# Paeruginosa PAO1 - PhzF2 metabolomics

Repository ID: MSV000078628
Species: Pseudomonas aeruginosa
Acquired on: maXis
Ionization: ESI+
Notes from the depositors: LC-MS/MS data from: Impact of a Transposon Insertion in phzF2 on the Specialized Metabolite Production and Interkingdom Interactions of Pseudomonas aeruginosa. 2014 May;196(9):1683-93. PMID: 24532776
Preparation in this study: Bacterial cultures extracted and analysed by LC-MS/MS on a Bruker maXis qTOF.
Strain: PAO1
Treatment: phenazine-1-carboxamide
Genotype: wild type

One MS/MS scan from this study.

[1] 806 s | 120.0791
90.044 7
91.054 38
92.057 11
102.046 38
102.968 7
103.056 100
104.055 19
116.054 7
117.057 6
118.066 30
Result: The ion is C8H10N+. (p = 0.91).
Annotated peaks: 91.054 = C7H7+ (loss of CH3N); 103.056 = C8H7+ (loss of NH3)
